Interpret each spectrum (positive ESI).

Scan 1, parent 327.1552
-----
70.065: 22 [C4H8N+]
84.044: 34 [C4H6NO+]
84.081: 24 [C5H10N+]
85.028: 31 [C4H5O2+]
97.076: 79 [C5H9N2+]
126.055: 20 [C6H8NO2+]
152.071: 31 [C8H10NO2+ (C7H13NO4 lost)]
197.129: 73 [C10H17N2O2+ (C5H6O4 lost)]
227.103: 23 [C10H15N2O4+ (C5H8O2 lost)]
327.156: 100 [C15H23N2O6+ (precursor)]
-----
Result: Likely formula C15H22N2O6 ([M+H]+, ion C15H23N2O6+). (p = 0.72). Eluted at 131 s.
Possible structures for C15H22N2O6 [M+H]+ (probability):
  0.46 Nipradilol, CC(C)NCC(O)COc1cccc2c1OCC(O[N+](=O)[O-])C2
  0.54 other

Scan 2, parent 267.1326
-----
84.081: 27 [C5H10N+ (C6H10NNaO4 lost)]
110.071: 11
123.079: 17
124.087: 14
164.107: 12 [C10H14NO+ (CH6NNaO3 lost)]
165.100: 37 [C7H14N2NaO+ (C4H6O3 lost)]
166.084: 17 [C7H13NNaO2+ (C4H7NO2 lost)]
179.116: 100 [C8H16N2NaO+ (C3H4O3 lost)]
180.100: 22 [C8H15NNaO2+ (C3H5NO2 lost)]
267.133: 67 [C11H20N2NaO4+ (precursor)]
-----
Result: Likely formula C11H20N2O4 ([M+Na]+, ion C11H20N2NaO4+). Class: Carboxylic acids and derivatives. (p = 0.94). Eluted at 134 s.
Possible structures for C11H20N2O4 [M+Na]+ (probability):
  0.08 CC(=O)NCCCCCC(NC(C)=O)C(=O)O (in silico)
  0.07 CC(=O)NC(CCCCN(C)C(C)=O)C(=O)O (in silico)
  0.85 other

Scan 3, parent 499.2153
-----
86.096: 15 [C5H12N+]
110.071: 76 [C5H8N3+]
138.066: 11 [C6H8N3O+]
156.077: 15 [C6H10N3O2+]
166.061: 100 [C7H8N3O2+]
251.150: 16 [C12H19N4O2+]
261.135: 13 [C13H17N4O2+]
279.146: 25
348.167: 11 [C16H22N5O4+ (C4H9NO5 lost)]
437.216: 8 [C19H29N6O6+ (CH2O3 lost)]
-----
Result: Likely formula C20H30N6O9 ([M+H]+, ion C20H31N6O9+). Class: Polypeptides. (p = 0.96). Eluted at 136 s.

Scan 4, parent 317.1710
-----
72.081: 33 [C4H10N+]
84.044: 8 [C4H6NO+]
88.076: 9 [C4H10NO+]
118.086: 10 [C5H12NO2+ (C9H13NO4 lost)]
124.076: 10 [C7H10NO+ (C7H15NO5 lost)]
126.091: 33 [C7H12NO+ (C7H13NO5 lost)]
154.086: 100 [C8H12NO2+ (C6H13NO4 lost)]
184.097: 44 [C9H14NO3+ (C5H11NO3 lost)]
200.092: 18 [C9H14NO4+ (C5H11NO2 lost)]
230.103: 17 [C10H16NO5+ (C4H9NO lost)]
-----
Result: Likely formula C14H24N2O6 ([M+H]+, ion C14H25N2O6+). Class: Carboxylic acids and derivatives. (p = 0.98). Eluted at 137 s.

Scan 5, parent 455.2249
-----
97.076: 14 [C5H9N2+]
110.071: 69 [C5H8N3+]
164.082: 16 [C8H10N3O+]
166.061: 100 [C7H8N3O2+]
184.097: 18 [C9H14NO3+]
209.092: 13 [C10H13N2O3+]
226.119: 17 [C10H16N3O3+]
230.103: 13 [C10H16NO5+]
251.151: 12 [C12H19N4O2+]
279.146: 23
-----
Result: Likely formula C19H30N6O7 ([M+H]+, ion C19H31N6O7+). Class: Polypeptides. (p = 0.96). Eluted at 139 s.

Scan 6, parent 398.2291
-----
70.065: 17 [C4H8N+]
107.060: 14 [C6H7N2+]
110.071: 26 [C5H8N3+]
124.087: 13 [C6H10N3+]
125.071: 20 [C6H9N2O+]
166.098: 100 [C8H12N3O+]
184.109: 14 [C8H14N3O2+]
306.182: 18 [C18H26O4+•]
380.220: 37
398.231: 50 [C19H32N3O6+ (precursor)]
-----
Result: Likely formula C19H31N3O6 ([M+H]+, ion C19H32N3O6+). (p = 0.93). Eluted at 141 s.

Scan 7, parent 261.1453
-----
69.070: 9
84.044: 48 [C4H6NO+ (C7H15NO4 lost)]
86.096: 100 [C5H12N+ (C6H9NO5 lost)]
130.050: 13 [C5H8NO3+ (C6H13NO2 lost)]
132.102: 23 [C6H14NO2+ (C5H7NO3 lost)]
170.117: 4 [C9H16NO2+ (C2H5NO3 lost)]
198.112: 8 [C10H16NO3+ (CH5NO2 lost)]
244.118: 3 [C11H18NO5+ (NH3 lost)]
-----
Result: Neutral formula C11H20N2O5 ([M+H]+); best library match gamma-Glutamylleucine, SMILES CC(C)CC(NC(=O)CCC(N)C(=O)O)C(=O)O. Stereochemistry is not determined. Eluted at 149 s.

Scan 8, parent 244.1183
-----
69.070: 74 [C5H9+ (C6H9NO5 lost)]
73.065: 15 [C4H9O+ (C7H9NO4 lost)]
84.044: 10 [C4H6NO+ (C7H12O4 lost)]
85.028: 21 [C4H5O2+ (C7H13NO3 lost)]
86.096: 27 [C5H12N+ (C6H6O5 lost)]
115.075: 8 [C6H11O2+ (C5H7NO3 lost)]
130.050: 100 [C5H8NO3+ (C6H10O2 lost)]
142.050: 13 [C6H8NO3+ (C5H10O2 lost)]
198.113: 47 [C10H16NO3+ (CH2O2 lost)]
244.118: 9 [C11H18NO5+ (precursor)]
-----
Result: The ion is C11H18NO5+. Class: Carboxylic acids and derivatives. (p = 1.00). Eluted at 149 s.

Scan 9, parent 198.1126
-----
56.049: 9 [C3H6N+ (C7H10O3 lost)]
68.049: 22 [C4H6N+ (C6H10O3 lost)]
69.070: 42 [C5H9+ (C5H7NO3 lost)]
84.044: 100 [C4H6NO+ (C6H10O2 lost)]
85.028: 16 [C4H5O2+ (C6H11NO lost)]
86.096: 30 [C5H12N+ (C5H4O3 lost)]
96.044: 19 [C5H6NO+ (C5H10O2 lost)]
114.055: 13 [C5H8NO2+ (C5H8O lost)]
152.107: 14 [C9H14NO+ (CH2O2 lost)]
170.118: 15 [C9H16NO2+ (CO lost)]
-----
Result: The ion is C10H16NO3+. (p = 1.00). Eluted at 149 s.

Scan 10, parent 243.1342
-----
56.049: 4 [C3H6N+ (C8H13NO4 lost)]
69.070: 21 [C5H9+ (C6H10N2O4 lost)]
83.060: 13 [C4H7N2+ (C7H12O4 lost)]
84.044: 12 [C4H6NO+ (C7H13NO3 lost)]
84.080: 5 [C5H10N+ (C6H9NO4 lost)]
86.096: 100 [C5H12N+ (C6H7NO4 lost)]
129.066: 5 [C5H9N2O2+ (C6H10O2 lost)]
151.123: 10 [C9H15N2+ (C2H4O4 lost)]
197.129: 17 [C10H17N2O2+ (CH2O2 lost)]
243.135: 4 [C11H19N2O4+ (precursor)]
-----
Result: The ion is C11H19N2O4+. (p = 1.00). Eluted at 149 s.

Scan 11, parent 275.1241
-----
56.049: 3
72.081: 100 [C4H10N+]
84.044: 61 [C4H6NO+ (C7H13NO5 lost)]
118.086: 18 [C5H12NO2+ (C6H7NO4 lost)]
130.050: 12 [C5H8NO3+ (C6H11NO3 lost)]
156.102: 5 [C8H14NO2+ (C3H5NO4 lost)]
184.097: 7 [C9H14NO3+ (C2H5NO3 lost)]
-----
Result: Likely formula C11H18N2O6 ([M+H]+, ion C11H19N2O6+). Class: Carboxylic acids and derivatives. (p = 0.99). Eluted at 150 s.
Possible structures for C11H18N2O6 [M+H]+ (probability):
  0.19 CC(C)C(NC(=O)CCC(NC=O)C(=O)O)C(=O)O (in silico)
  0.81 other

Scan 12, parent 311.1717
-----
84.081: 3
110.071: 100 [C5H8N3+]
124.076: 8 [C7H10NO+ (C7H13N3O3 lost)]
152.082: 43 [C7H10N3O+ (C7H13NO3 lost)]
159.092: 3
180.077: 17 [C8H10N3O2+ (C6H13NO2 lost)]
241.119: 2
-----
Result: Likely formula C14H22N4O4 ([M+H]+, ion C14H23N4O4+). Class: Carboxylic acids and derivatives. (p = 0.98). Eluted at 151 s.

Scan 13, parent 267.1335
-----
56.049: 24 [C3H6N+]
58.065: 7 [C3H8N+]
74.060: 100 [C3H8NO+ (C10H11NO3 lost)]
84.081: 16 [C5H10N+ (C8H9NO4 lost)]
110.071: 13
120.081: 56 [C8H10N+ (C5H9NO4 lost)]
123.079: 12
124.087: 9
166.086: 20 [C9H12NO2+ (C4H7NO2 lost)]
267.133: 8 [C13H19N2O4+ (precursor)]
-----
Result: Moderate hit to H-Thr-Phe-OH, CC(O)C(N)C(=O)NC(Cc1ccccc1)C(=O)O; C13H18N2O4 as [M+H]+. The formula is firmer than the structure. Belongs to Organic acids and derivatives / Carboxylic acids and derivatives. Eluted at 152 s.

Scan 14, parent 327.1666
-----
110.071: 76 [C5H8N3+]
151.050: 3
168.077: 100 [C7H10N3O2+ (C7H13NO3 lost)]
196.072: 20 [C8H10N3O3+ (C6H13NO2 lost)]
214.082: 4
-----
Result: Likely formula C14H22N4O5 ([M+H]+, ion C14H23N4O5+). Class: Carboxylic acids and derivatives. (p = 0.99). Eluted at 154 s.

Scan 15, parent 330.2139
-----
60.055: 23
70.065: 52 [C4H8N+]
86.096: 100 [C5H12N+]
112.087: 13 [C5H10N3+]
114.102: 13 [C5H12N3+]
116.070: 35 [C5H10NO2+]
128.107: 40 [C7H14NO+]
158.092: 57 [C6H12N3O2+ (C8H16N2O2 lost)]
175.119: 91 [C6H15N4O2+ (C8H13NO2 lost)]
330.214: 21 [C14H28N5O4+ (precursor)]
-----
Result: Likely formula C14H27N5O4 ([M+H]+, ion C14H28N5O4+). (p = 0.99). Eluted at 155 s.

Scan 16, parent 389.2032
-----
84.044: 100 [C4H6NO+]
86.060: 21 [C4H8NO+]
86.096: 73 [C5H12N+]
130.050: 49 [C5H8NO3+]
132.102: 29 [C6H14NO2+]
198.112: 41 [C10H16NO3+ (C6H13N3O4 lost)]
223.071: 18
241.082: 35 [C10H13N2O5+ (C6H16N2O2 lost)]
258.108: 22 [C10H16N3O5+ (C6H13NO2 lost)]
371.192: 14 [C16H27N4O6+ (H2O lost)]
-----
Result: Likely formula C16H28N4O7 ([M+H]+, ion C16H29N4O7+). (p = 0.95). Eluted at 155 s.
Possible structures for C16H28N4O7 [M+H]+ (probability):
  0.13 Glu-Gln-Leu, CC(C)CC(NC(=O)C(CCC(N)=O)NC(=O)C(N)CCC(=O)O)C(=O)O
  0.87 other

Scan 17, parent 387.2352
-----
70.065: 97 [C4H8N+]
86.096: 100 [C5H12N+]
100.050: 44 [C3H6N3O+]
110.071: 25 [C5H8N3+]
116.071: 42 [C5H10NO2+]
128.107: 48 [C7H14NO+]
158.092: 75 [C6H12N3O2+]
175.119: 74 [C6H15N4O2+]
215.114: 44 [C8H15N4O3+ (C8H16N2O2 lost)]
387.236: 43 [C16H31N6O5+ (precursor)]
-----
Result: Likely formula C16H30N6O5 ([M+H]+, ion C16H31N6O5+). Class: Polypeptides. (p = 0.99). Eluted at 156 s.

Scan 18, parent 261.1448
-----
84.044: 57 [C4H6NO+ (C7H15NO4 lost)]
86.060: 4 [C4H8NO+ (C7H13NO4 lost)]
86.096: 100 [C5H12N+ (C6H9NO5 lost)]
114.055: 2
130.050: 12 [C5H8NO3+ (C6H13NO2 lost)]
132.102: 28 [C6H14NO2+ (C5H7NO3 lost)]
142.050: 4 [C6H8NO3+ (C5H13NO2 lost)]
169.086: 2
198.113: 7 [C10H16NO3+ (CH5NO2 lost)]
244.118: 3
-----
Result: The ion is C11H21N2O5+. May be an in-source fragment. (p = 1.00). Eluted at 158 s.

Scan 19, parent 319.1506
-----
68.049: 13 [C4H6N+]
84.044: 27 [C4H6NO+]
86.096: 100 [C5H12N+]
96.044: 11 [C5H6NO+]
114.055: 54 [C5H8NO2+]
132.102: 41 [C6H14NO2+ (C7H9NO5 lost)]
142.050: 55 [C6H8NO3+ (C7H15NO4 lost)]
169.086: 8 [C9H13O3+ (C4H10N2O4 lost)]
198.113: 21 [C10H16NO3+ (C3H7NO4 lost)]
244.119: 11 [C11H18NO5+ (C2H5NO2 lost)]
-----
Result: Likely formula C13H22N2O7 ([M+H]+, ion C13H23N2O7+). Class: Carboxylic acids and derivatives. (p = 1.00). Eluted at 160 s.

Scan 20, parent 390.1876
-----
84.044: 70 [C4H6NO+]
86.096: 100 [C5H12N+]
130.050: 29 [C5H8NO3+]
132.102: 40 [C6H14NO2+]
148.061: 10 [C5H10NO4+]
170.118: 16 [C9H16NO2+]
198.113: 28 [C10H16NO3+ (C6H12N2O5 lost)]
241.082: 17 [C10H13N2O5+ (C6H15NO3 lost)]
259.093: 8 [C10H15N2O6+ (C6H13NO2 lost)]
326.171: 11 [C15H24N3O5+ (CH2O2 + H2O lost)]
-----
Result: Likely formula C16H27N3O8 ([M+H]+, ion C16H28N3O8+). Class: Carboxylic acids and derivatives. (p = 1.00). Eluted at 160 s.

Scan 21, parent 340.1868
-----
70.065: 29 [C4H8N+]
72.081: 12 [C4H10N+]
97.076: 23 [C5H9N2+]
110.071: 10 [C5H8N3+]
111.091: 21 [C6H11N2+]
184.097: 15 [C9H14NO3+ (C7H12N2O2 lost)]
197.128: 100 [C10H17N2O2+ (C6H9NO3 lost)]
223.108: 13 [C11H15N2O3+ (C5H11NO2 lost)]
294.182: 26 [C15H24N3O3+ (CH2O2 lost)]
340.187: 86 [C16H26N3O5+ (precursor)]
-----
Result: The ion is C16H26N3O5+. Another ion of the same compound would help confirm this. (p = 0.90). Eluted at 166 s.

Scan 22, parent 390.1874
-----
69.070: 5 [C5H9+]
84.044: 25 [C4H6NO+]
86.096: 100 [C5H12N+]
130.050: 21 [C5H8NO3+]
132.102: 62 [C6H14NO2+]
170.118: 9 [C9H16NO2+]
198.112: 26 [C10H16NO3+ (C6H12N2O5 lost)]
241.082: 5 [C10H13N2O5+ (C6H15NO3 lost)]
244.118: 13 [C11H18NO5+ (C5H10N2O3 lost)]
261.144: 28 [C11H21N2O5+ (C5H7NO3 lost)]
-----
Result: Likely formula C16H27N3O8 ([M+H]+, ion C16H28N3O8+). Class: Carboxylic acids and derivatives. (p = 1.00). Eluted at 167 s.
Possible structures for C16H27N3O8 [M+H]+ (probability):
  0.19 CC(C)CC(NC(=O)CCC(NC(=O)CCC(N)C(=O)O)C(=O)O)C(=O)O (in silico)
  0.81 other

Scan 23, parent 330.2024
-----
70.065: 13 [C4H8N+]
72.080: 28 [C4H10N+]
84.080: 74 [C5H10N+]
86.096: 6 [C5H12N+]
114.091: 17 [C6H12NO+]
124.075: 6 [C7H10NO+]
126.091: 100 [C7H12NO+]
130.086: 4
143.118: 4 [C7H15N2O+ (C8H13NO4 lost)]
189.123: 44 [C8H17N2O3+ (C7H11NO2 lost)]
-----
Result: Likely formula C15H27N3O5 ([M+H]+, ion C15H28N3O5+). (p = 0.99). Eluted at 168 s.
Possible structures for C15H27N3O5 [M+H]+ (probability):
  0.10 CC(=O)NCCCCC(NC(=O)C(NC(C)=O)C(C)C)C(=O)O (in silico)
  0.90 other

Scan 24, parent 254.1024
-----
79.054: 18 [C6H7+ (C6H9NO5 lost)]
81.070: 12 [C6H9+ (C6H7NO5 lost)]
85.028: 38 [C4H5O2+ (C8H11NO3 lost)]
124.076: 95 [C7H10NO+ (C5H6O4 lost)]
134.096: 43 [C9H12N+ (C3H4O5 lost)]
152.071: 43 [C8H10NO2+ (C4H6O3 lost)]
162.091: 100 [C10H12NO+ (C2H4O4 lost)]
180.102: 29 [C10H14NO2+ (C2H2O3 lost)]
190.086: 86 [C11H12NO2+ (CH2O2 + H2O lost)]
208.097: 92 [C11H14NO3+ (CH2O2 lost)]
-----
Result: The ion is C12H16NO5+. (p = 1.00). Eluted at 171 s.

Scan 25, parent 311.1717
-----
110.071: 100 [C5H8N3+]
134.071: 2
152.082: 47 [C7H10N3O+ (C7H13NO3 lost)]
180.077: 17 [C8H10N3O2+ (C6H13NO2 lost)]
-----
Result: Likely formula C14H22N4O4 ([M+H]+, ion C14H23N4O4+). Class: Carboxylic acids and derivatives. (p = 0.99). Eluted at 172 s.

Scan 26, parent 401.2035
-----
70.065: 33 [C4H8N+]
84.044: 23 [C4H6NO+]
86.096: 37 [C5H12N+]
110.071: 24 [C5H8N3+]
141.066: 50 [C6H9N2O2+]
159.076: 56 [C6H11N2O3+]
252.098: 29 [C11H14N3O4+ (C6H15NO3 lost)]
270.109: 54 [C11H16N3O5+ (C6H13NO2 lost)]
288.120: 100 [C13H20O7+•]
401.205: 71 [C17H29N4O7+ (precursor)]
-----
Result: The ion is C17H29N4O7+. (p = 0.95). Eluted at 173 s.

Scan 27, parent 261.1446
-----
60.044: 6 [C2H6NO+]
70.065: 7 [C4H8N+ (C7H13NO5 lost)]
84.044: 18 [C4H6NO+ (C7H15NO4 lost)]
86.060: 5 [C4H8NO+ (C7H13NO4 lost)]
86.096: 100 [C5H12N+ (C6H9NO5 lost)]
106.050: 4 [C3H8NO3+ (C8H13NO2 lost)]
120.081: 14 [C8H10N+ (C3H11NO5 lost)]
128.107: 10 [C7H14NO+ (C4H7NO4 lost)]
132.102: 7 [C6H14NO2+ (C5H7NO3 lost)]
136.076: 6 [C8H10NO+ (C3H11NO4 lost)]
-----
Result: The ion is C11H21N2O5+. Class: Carboxylic acids and derivatives. (p = 1.00). Eluted at 179 s.

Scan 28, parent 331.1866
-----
69.070: 8 [C5H9+]
84.044: 9 [C4H6NO+]
86.096: 52 [C5H12N+]
126.091: 26 [C7H12NO+]
130.050: 19 [C5H8NO3+]
132.102: 21 [C6H14NO2+ (C9H13NO4 lost)]
154.086: 100 [C8H12NO2+ (C7H15NO4 lost)]
198.113: 21 [C10H16NO3+ (C5H11NO3 lost)]
200.092: 22 [C9H14NO4+ (C6H13NO2 lost)]
244.119: 15 [C11H18NO5+ (C4H9NO lost)]
-----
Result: Likely formula C15H26N2O6 ([M+H]+, ion C15H27N2O6+). (p = 0.97). Eluted at 179 s.

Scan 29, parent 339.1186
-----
70.065: 7 [C4H8N+]
84.080: 12 [C5H10N+]
110.071: 9
118.065: 7 [C8H8N+]
201.102: 7 [C12H13N2O+ (C3H6O6 lost)]
209.092: 32 [C10H13N2O3+ (C5H6O4 lost)]
247.108: 100 [C13H15N2O3+ (C2H4O4 lost)]
275.103: 77 [C14H15N2O4+ (CH2O2 + H2O lost)]
321.108: 11 [C15H17N2O6+ (H2O lost)]
339.119: 25 [C15H19N2O7+ (precursor)]
-----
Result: Likely formula C15H18N2O7 ([M+H]+, ion C15H19N2O7+). Class: Carboxylic acids and derivatives. (p = 0.93). Eluted at 180 s.

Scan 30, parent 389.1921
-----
84.044: 34 [C4H6NO+]
86.096: 100 [C5H12N+]
124.076: 89 [C7H10NO+]
128.107: 30 [C7H14NO+]
130.050: 34 [C5H8NO3+]
166.086: 31 [C9H12NO2+]
198.113: 36 [C10H16NO3+ (C7H13NO5 lost)]
212.092: 63 [C10H14NO4+ (C7H15NO4 lost)]
216.099: 29
244.118: 39 [C11H18NO5+ (C6H11NO3 lost)]
-----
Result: Likely formula C17H28N2O8 ([M+H]+, ion C17H29N2O8+). Class: Carboxylic acids and derivatives. (p = 0.95). Eluted at 181 s.

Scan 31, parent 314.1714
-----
68.049: 13 [C4H6N+]
70.065: 60 [C4H8N+]
72.081: 96 [C4H10N+]
84.044: 9 [C4H6NO+]
86.096: 89 [C5H12N+]
116.071: 100 [C5H10NO2+ (C9H14N2O3 lost)]
124.076: 61 [C7H10NO+ (C7H14N2O4 lost)]
128.107: 14 [C7H14NO+ (C7H10N2O4 lost)]
141.066: 13 [C6H9N2O2+ (C8H15NO3 lost)]
198.095: 9
-----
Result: Likely formula C14H23N3O5 ([M+H]+, ion C14H24N3O5+). (p = 0.81). Eluted at 183 s.

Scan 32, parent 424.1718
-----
70.065: 24 [C4H8N+]
84.044: 70 [C4H6NO+]
110.071: 17 [C5H8N3+]
120.081: 100 [C8H10N+]
121.084: 64
130.050: 30 [C5H8NO3+]
166.086: 52 [C9H12NO2+]
167.090: 39
186.091: 23 [C12H12NO+]
187.095: 28
-----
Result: Likely formula C19H25N3O8 ([M+H]+, ion C19H26N3O8+). Class: Carboxylic acids and derivatives. (p = 0.98). Eluted at 184 s.
Possible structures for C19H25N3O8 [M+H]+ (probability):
  0.08 Glu-Phe-Glu, NC(CCC(=O)O)C(=O)NC(Cc1ccccc1)C(=O)NC(CCC(=O)O)C(=O)O
  0.05 Glu-Glu-Phe, NC(CCC(=O)O)C(=O)NC(CCC(=O)O)C(=O)NC(Cc1ccccc1)C(=O)O
  0.87 other

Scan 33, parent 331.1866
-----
84.044: 7 [C4H6NO+]
86.096: 37 [C5H12N+]
88.075: 8 [C4H10NO+]
126.091: 30 [C7H12NO+]
130.050: 18 [C5H8NO3+]
132.102: 13 [C6H14NO2+ (C9H13NO4 lost)]
154.086: 100 [C8H12NO2+ (C7H15NO4 lost)]
198.113: 24 [C10H16NO3+ (C5H11NO3 lost)]
200.092: 16 [C9H14NO4+ (C6H13NO2 lost)]
244.119: 16 [C11H18NO5+ (C4H9NO lost)]
-----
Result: Likely formula C15H26N2O6 ([M+H]+, ion C15H27N2O6+). Class: Carboxylic acids and derivatives. (p = 0.98). Eluted at 185 s.

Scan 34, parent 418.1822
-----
70.065: 26 [C4H8N+]
84.044: 68 [C4H6NO+]
86.096: 100 [C5H12N+]
130.050: 61 [C5H8NO3+]
132.102: 33 [C6H14NO2+]
140.034: 65 [C6H6NO3+]
144.102: 25 [C7H14NO2+]
148.060: 30 [C5H10NO4+]
198.112: 43 [C10H16NO3+]
287.089: 85
-----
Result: Likely formula C17H27N3O9 ([M+H]+, ion C17H28N3O9+). (p = 0.96). Eluted at 185 s.

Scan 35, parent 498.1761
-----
70.065: 69 [C4H8N+]
74.060: 100 [C3H8NO+]
100.075: 38 [C5H10NO+]
118.086: 90 [C5H12NO2+]
293.082: 62 [C18H13O4+]
302.135: 35 [C14H22O7+•]
319.061: 50 [C19H11O5+ (C7H17NO4 lost)]
386.103: 54 [C23H16NO5+ (C3H12O4 lost)]
480.167: 31 [C26H26NO8+ (H2O lost)]
498.178: 67 [C26H28NO9+ (precursor)]
-----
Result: Likely formula C26H27NO9 ([M+H]+, ion C26H28NO9+). (p = 0.92). Eluted at 190 s.

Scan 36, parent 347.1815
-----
84.044: 51 [C4H6NO+]
86.096: 76 [C5H12N+]
110.060: 20 [C6H8NO+]
130.050: 29 [C5H8NO3+]
132.102: 32 [C6H14NO2+]
142.086: 36 [C7H12NO2+]
156.065: 100 [C7H10NO3+ (C8H17NO4 lost)]
170.081: 25 [C8H12NO3+ (C7H15NO4 lost)]
198.113: 34 [C10H16NO3+ (C5H11NO4 lost)]
244.118: 23 [C11H18NO5+ (C4H9NO2 lost)]
-----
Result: Likely formula C15H26N2O7 ([M+H]+, ion C15H27N2O7+). Class: Carboxylic acids and derivatives. (p = 0.94). Eluted at 191 s.

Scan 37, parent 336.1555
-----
70.065: 6 [C4H8N+]
74.060: 5 [C3H8NO+]
84.044: 5 [C4H6NO+]
84.081: 4 [C5H10N+]
145.076: 17 [C9H9N2+ (C7H13NO5 lost)]
161.107: 57 [C10H13N2+ (C6H9NO5 lost)]
189.102: 100 [C11H13N2O+ (C5H9NO4 lost)]
207.113: 21 [C11H15N2O2+ (C5H7NO3 lost)]
318.146: 8 [C16H20N3O4+ (H2O lost)]
336.156: 5 [C16H22N3O5+ (precursor)]
-----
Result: The ion is C16H22N3O5+. Class: Carboxylic acids and derivatives. (p = 0.99). Eluted at 200 s.

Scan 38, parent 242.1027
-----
69.070: 7 [C5H9+ (C6H7NO5 lost)]
84.044: 18 [C4H6NO+ (C7H10O4 lost)]
108.081: 11 [C7H10N+ (C4H6O5 lost)]
112.076: 11 [C6H10NO+ (C5H6O4 lost)]
122.096: 29 [C8H12N+ (C3H4O5 lost)]
130.050: 8 [C5H8NO3+ (C6H8O2 lost)]
150.091: 100 [C9H12NO+ (C2H4O4 lost)]
178.087: 16 [C10H12NO2+ (CH2O2 + H2O lost)]
196.097: 34 [C10H14NO3+ (CH2O2 lost)]
224.093: 8
-----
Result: The ion is C11H16NO5+. (p = 0.99). Eluted at 202 s.

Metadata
Organism: Amycolatopsis japonicum
MS platform: Orbitrap ID-X
Preparation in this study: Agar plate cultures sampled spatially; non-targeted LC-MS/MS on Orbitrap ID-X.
Genotype: EDDS gene deletion mutant
Setting: agar plate
Data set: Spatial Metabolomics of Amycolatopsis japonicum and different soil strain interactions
